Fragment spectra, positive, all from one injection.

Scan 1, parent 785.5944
357.280 (100, C24H37O2+), 358.284 (28), 355.264 (12, C24H35O2+), 339.268 (9, C24H35O+), 373.274 (9, C24H37O3+), 215.180 (5, C16H23+), 359.286 (5), 337.252 (4, C24H33O+), 375.289 (4, C24H39O3+), 356.266 (4)
Best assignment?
Composition C48H81O8+; not identified further. Likely class: Steroids and steroid derivatives. Retention time: 508 s.
Chance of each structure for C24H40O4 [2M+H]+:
Deoxycholic acid, CC(CCC(=O)O)C1CCC2C3CCC4CC(O)CCC4(C)C3CC(O)C12C (0.30)
ChenoDeoxyCholic acid, CC(CCC(=O)O)C1CCC2C3C(O)CC4CC(O)CCC4(C)C3CCC12C (0.13)
Hyodeoxycholic acid, CC(CCC(=O)O)C1CCC2C3CC(O)C4CC(O)CCC4(C)C3CCC12C (0.05)
CC(CCC(=O)O)C1CCC2C3CCC4CC(O)CCC4(C)C3C(O)CC12C (0.04)
1beta,3alpha-Dihydroxy-5beta-cholan-24-oic Acid, CC(CCC(=O)O)C1CCC2C3CCC4CC(O)CC(O)C4(C)C3CCC12C (0.03)
something else (0.45)

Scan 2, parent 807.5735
415.282 (100), 413.266 (53), 416.284 (31), 414.270 (15), 433.293 (10), 173.079 (9), 155.068 (9, C6H12NaO3+), 434.293 (6), 417.295 (5, C24H42NaO4+), 417.262 (5)
Which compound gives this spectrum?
Composition C48H80NaO8+; not identified further. Likely class: Steroids and steroid derivatives. Retention time: 514 s.

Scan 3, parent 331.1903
215.106 (100, C14H15O2+), 285.185 (59, C19H25O2+ (CH2O2 lost)), 267.173 (47, C19H23O+ (CH2O2 + H2O lost)), 191.107 (36, C12H15O2+), 197.094 (32, C14H13O+), 243.139 (28, C16H19O2+ (C4H8O2 lost)), 173.057 (24), 225.125 (23, C16H17O+), 229.121 (18, C15H17O2+), 216.110 (16)
Annotation?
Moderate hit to carnosol, c1(O)c(C(C)C)cc2c(c1O)C13CCCC(C)(C)C1CC2OC3=O; C20H26O4 as [M+H]+. The formula is firmer than the structure. (Lipids and lipid-like molecules / Prenol lipids). Retention time: 518 s.

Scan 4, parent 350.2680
107.049 (100, C7H7O+), 133.064 (34, C9H9O+), 168.102 (24, C9H14NO2+), 150.088 (23), 332.263 (18), 119.086 (17, C9H11+), 105.072 (17), 267.182 (16), 134.068 (13), 200.196 (12)
What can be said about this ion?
Composition C21H36NO3+; not identified further. Retention time: 518 s.

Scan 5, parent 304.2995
212.237 (100, C14H30N+ (C7H8 lost)), 304.299 (86, C21H38N+ (precursor)), 91.054 (42, C7H7+), 213.240 (25), 216.111 (19), 224.123 (18), 133.099 (14), 135.112 (12), 119.081 (11), 276.146 (11)
What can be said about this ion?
Composition C21H38N+; not identified further. Likely class: Benzene and substituted derivatives. Retention time: 522 s.

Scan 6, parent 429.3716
149.096 (100, C10H13O+), 189.126 (92, C13H17O+), 175.111 (19, C12H15O+), 203.140 (18), 150.098 (17), 174.103 (11), 165.089 (10), 190.129 (9), 411.360 (7, C29H47O+ (H2O lost)), 121.103 (7)
Identity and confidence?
Composition C29H49O2+; not identified further. Likely class: Prenol lipids. Retention time: 550 s.
Chance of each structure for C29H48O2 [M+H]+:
CC(C)=CCCC(C)CCCC(C)CCCC1(C)CCc2c(C)c(O)c(C)c(C)c2O1 (0.09)
Cc1cc(C)c2c(c1C)OC(C)(CCCC(C)CCCC(C)CCCC1(C)CO1)CC2 (in silico) (0.06)
Cc1cc(C)c2c(c1C)OC(C)(CCCC(C)CCCC(C)CCCC(C)C=O)CC2 (in silico) (0.04)
something else (0.81)

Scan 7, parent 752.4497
308.091 (100), 179.047 (51), 165.089 (28), 233.057 (18), 162.021 (16, C5H8NO3S+), 427.360 (15, C26H51O2S+), 309.090 (13), 428.351 (7, C28H46NO2+), 291.071 (6, C11H15O9+), 155.068 (6)
What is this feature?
Ion C39H66N3O9S+, likely [M+H]+ of C39H65N3O9S; structure open. Retention time: 553 s.

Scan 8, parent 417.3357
137.059 (100, C8H9O2+), 177.090 (70, C11H13O2+), 178.095 (40), 191.105 (35, C12H15O2+), 163.075 (21, C10H11O2+), 151.074 (19, C9H11O2+), 415.313 (16), 149.095 (15, C10H13O+), 138.064 (14), 133.103 (13)
Which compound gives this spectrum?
Composition C27H45O3+; not identified further. Retention time: 578 s.

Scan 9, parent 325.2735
109.101 (100, C8H13+), 147.116 (67, C11H15+), 123.118 (61, C9H15+), 107.086 (57, C8H11+), 95.085 (55, C7H11+), 133.102 (48), 165.127 (48, C11H17O+), 137.096 (47, C9H13O+), 161.134 (41), 307.259 (39)
What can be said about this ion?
Composition C20H37O3+; not identified further. Retention time: 579 s.

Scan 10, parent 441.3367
149.096 (100, C10H13O+), 151.075 (27, C9H11O2+), 165.090 (22, C10H13O2+), 150.098 (18), 135.118 (18, C10H15+), 191.109 (17), 149.131 (15, C11H17+), 95.088 (13), 177.127 (12, C12H17O+), 121.102 (12, C9H13+)
Annotation?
Composition C29H45O3+; not identified further. Retention time: 581 s.
Chance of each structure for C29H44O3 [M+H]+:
Vatiquinone, CC(C)=CCCC(C)=CCCC(C)=CCCC(C)(O)CCC1=C(C)C(=O)C(C)=C(C)C1=O (0.33)
CC1(C)CCC2=C(C1)C1CCC3C4(C)CCC(O)C(C)(C=O)C4CCC3(C)C1(C)CC2=O (0.07)
13'-hydroxy-alpha-tocotrienol, CC(=CCCC(C)=CCCC(C)=CCCC1(C)CCc2c(C)c(O)c(C)c(C)c2O1)CO (0.04)
something else (0.56)

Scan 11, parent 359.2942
135.117 (100, C10H15+), 149.132 (99, C11H17+), 121.101 (60, C9H13+), 109.101 (57, C8H13+), 163.148 (54, C12H19+), 107.086 (47, C8H11+), 359.293 (41, C24H39O2+ (precursor)), 161.132 (38, C12H17+), 95.085 (34, C7H11+), 175.148 (30, C13H19+)
Which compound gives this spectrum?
Composition C24H39O2+; not identified further. Likely class: Steroids and steroid derivatives. Retention time: 587 s.

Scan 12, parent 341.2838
323.274 (100, C24H35+ (H2O lost)), 159.114 (67), 213.165 (62, C16H21+), 135.044 (50), 187.146 (48, C14H19+), 147.116 (39, C11H15+), 107.087 (38), 227.179 (36, C17H23+), 161.131 (36, C12H17+), 157.098 (34)
Identity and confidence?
Composition C24H37O+; not identified further. Retention time: 588 s.

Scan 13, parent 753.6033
359.295 (100, C24H39O2+), 360.298 (28), 341.284 (17, C24H37O+), 149.132 (15, C11H17+), 195.138 (13, C12H19O2+), 323.273 (12, C24H35+), 163.148 (11, C12H19+), 135.117 (10, C10H15+), 249.185 (9, C16H25O2+), 263.200 (9, C17H27O2+)
Which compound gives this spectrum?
Composition C48H81O6+; not identified further. Likely class: Steroids and steroid derivatives. Retention time: 598 s.

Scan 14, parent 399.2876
149.132 (100, C11H17+), 135.117 (88, C10H15+), 163.148 (87, C12H19+), 323.272 (81), 359.293 (81), 147.116 (70, C11H15+), 109.100 (66, C8H13+), 161.131 (62, C12H17+), 195.139 (61, C12H19O2+), 213.165 (55)
What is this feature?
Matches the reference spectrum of Lithocholic acid. Formula C24H40O3, ion [M+Na]+, structure CC(CCC(=O)O)C1CCC2C3CCC4CC(O)CCC4(C)C3CCC12C. Belongs to Lipids and lipid-like molecules > Steroids and steroid derivatives. Retention time: 601 s.

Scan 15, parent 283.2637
135.116 (100, C10H15+), 121.101 (72, C9H13+), 149.132 (71, C11H17+), 107.086 (69, C8H11+), 163.148 (53), 97.065 (39, C6H9O+), 139.112 (38, C9H15O+), 109.101 (36, C8H13+), 93.071 (32), 95.086 (32, C7H11+)
Identity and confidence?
Ion C18H35O2+, likely [M+H]+ of C18H34O2; structure open. Retention time: 619 s.

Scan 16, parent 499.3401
499.340 (100, C29H48NaO5+ (precursor)), 481.328 (23, C29H46NaO4+ (H2O lost)), 335.255 (13), 482.331 (9), 336.258 (5), 480.326 (3), 166.094 (2), 165.091 (2, C10H13O2+), 483.343 (2), 317.244 (2)
Annotation?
Ion C29H48NaO5+, likely [M+Na]+ of C29H48O5; structure open. Likely class: Prenol lipids. Retention time: 620 s.
Chance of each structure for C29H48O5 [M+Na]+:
CC1=C(C)C(=O)C(CCC(C)(O)CCCC(C)CCCC(C)CCCC(C)C(=O)O)=C(C)C1=O (0.20)
Cc1c(C)c2c(c(C)c1O)CCC(C)(CCCC(C)CCCC(C)(O)CCCC(C)C(=O)O)O2 (in silico) (0.14)
something else (0.66)

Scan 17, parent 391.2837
137.059 (100, C8H9O2+), 177.090 (52, C11H13O2+), 191.106 (22, C12H15O2+), 163.074 (21, C10H11O2+), 178.093 (11), 138.066 (11), 165.090 (7, C10H13O2+), 109.064 (6, C7H9O+), 371.188 (5), 151.074 (5)
What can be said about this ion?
Composition C24H39O4+; not identified further. Retention time: 639 s.

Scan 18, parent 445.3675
165.091 (100, C10H13O2+), 166.094 (14), 203.105 (12, C13H15O2+), 177.090 (10, C11H13O2+), 137.096 (9, C9H13O+), 189.092 (5, C12H13O2+), 149.097 (5, C10H13O+), 427.357 (3), 217.123 (3), 231.143 (3)
Best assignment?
Composition C29H49O3+; not identified further. Likely class: Prenol lipids. Retention time: 676 s.

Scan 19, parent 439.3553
203.178 (100, C15H23+), 189.164 (48, C14H21+), 191.178 (48, C14H23+), 205.193 (38, C15H25+), 109.102 (34), 149.129 (31), 107.087 (22), 249.184 (20, C16H25O2+), 166.094 (20), 133.101 (20, C10H13+)
What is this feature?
Composition C30H47O2+; not identified further. Likely class: Prenol lipids. Retention time: 694 s.

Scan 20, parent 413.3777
149.096 (100, C10H13O+), 189.127 (44, C13H17O+), 150.099 (23), 203.146 (11), 190.130 (11), 121.103 (9), 175.110 (7), 106.073 (7), 190.195 (6), 329.201 (6)
What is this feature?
Composition C29H49O+; not identified further. Likely class: Prenol lipids. Retention time: 702 s.

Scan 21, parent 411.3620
109.101 (100, C8H13+), 203.179 (82, C15H23+), 149.132 (52, C11H17+), 121.102 (51, C9H13+), 161.133 (50, C12H17+), 95.085 (48, C7H11+), 177.165 (46), 147.117 (45, C11H15+), 189.164 (42, C14H21+), 175.148 (40, C13H19+)
What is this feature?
Composition C29H47O+; not identified further. Likely class: Prenol lipids. Retention time: 718 s.

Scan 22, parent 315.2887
135.117 (100, C10H15+), 149.132 (83, C11H17+), 107.087 (74), 121.102 (59, C9H13+), 247.242 (49, C18H31+ (CH8O3 lost)), 97.065 (41, C6H9O+), 109.099 (34), 163.146 (29), 95.087 (29), 97.103 (26)
What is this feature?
Ion C19H39O3+, likely [M+H]+ of C19H38O3; structure open. Likely class: Fatty Acyls. Retention time: 720 s.

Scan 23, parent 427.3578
165.090 (100, C10H13O2+), 177.090 (24, C11H13O2+), 149.097 (21, C10H13O+), 166.091 (17), 205.120 (16), 191.105 (16, C12H15O2+), 203.101 (15), 163.108 (15), 147.113 (13), 175.112 (13, C12H15O+)
Best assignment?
Composition C29H47O2+; not identified further. Likely class: Prenol lipids. Retention time: 729 s.
Chance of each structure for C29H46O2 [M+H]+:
CC(C)=CCCC(C)=CCCC(C)CCCC1(C)CCc2c(C)c(O)c(C)c(C)c2O1 (0.48)
something else (0.52)

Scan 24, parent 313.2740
141.127 (100, C9H17O+), 109.102 (43, C8H13+), 95.086 (39, C7H11+), 123.117 (35, C9H15+), 235.244 (29), 107.085 (26, C8H11+), 161.133 (23, C12H17+), 133.101 (22, C10H13+), 245.225 (22, C18H29+ (CH8O3 lost)), 253.252 (20, C17H33O+ (C2H4O2 lost))
What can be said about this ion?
Ion C19H37O3+, likely [M+H]+ of C19H36O3; structure open. Likely class: Fatty Acyls. Retention time: 735 s.
Chance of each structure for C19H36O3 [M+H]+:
Methyl 10-oxooctadecanoate, CCCCCCCCC(=O)CCCCCCCCC(=O)OC (0.10)
something else (0.90)

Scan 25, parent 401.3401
137.059 (100, C8H9O2+), 177.089 (25, C11H13O2+), 191.106 (10, C12H15O2+), 163.072 (8), 109.065 (7, C7H9O+), 149.094 (7), 121.063 (5, C8H9O+), 178.093 (5), 151.077 (5), 399.316 (4)
Annotation?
Composition C27H45O2+; not identified further. Likely class: Prenol lipids. Retention time: 743 s.
Chance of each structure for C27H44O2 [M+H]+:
CC(=CCCC1(C)CCc2cc(O)cc(C)c2O1)CCCC(C)CCCC(C)C (0.30)
something else (0.70)

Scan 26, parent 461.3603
165.090 (100, C10H13O2+), 166.093 (13), 137.097 (11, C9H13O+), 205.121 (6, C13H17O2+), 109.105 (5), 177.093 (4), 203.106 (4), 164.083 (3), 149.097 (3), 121.105 (3)
Which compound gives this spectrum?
Composition C29H49O4+; not identified further. Likely class: Prenol lipids. Retention time: 764 s.

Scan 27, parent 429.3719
165.090 (100, C10H13O2+), 191.105 (42, C12H15O2+), 205.122 (29, C13H17O2+), 429.372 (23, C29H49O2+ (precursor)), 139.073 (21), 177.088 (19), 427.332 (18), 149.095 (17, C10H13O+), 275.213 (16), 135.124 (15)
What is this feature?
Composition C29H49O2+; not identified further. Retention time: 893 s.

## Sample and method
Organisms in the study include: Homo sapiens, Rattus norvegicus
Acquired on: maXis
Preparation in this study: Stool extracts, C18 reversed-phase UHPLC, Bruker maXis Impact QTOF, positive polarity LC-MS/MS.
Material: stool
Method: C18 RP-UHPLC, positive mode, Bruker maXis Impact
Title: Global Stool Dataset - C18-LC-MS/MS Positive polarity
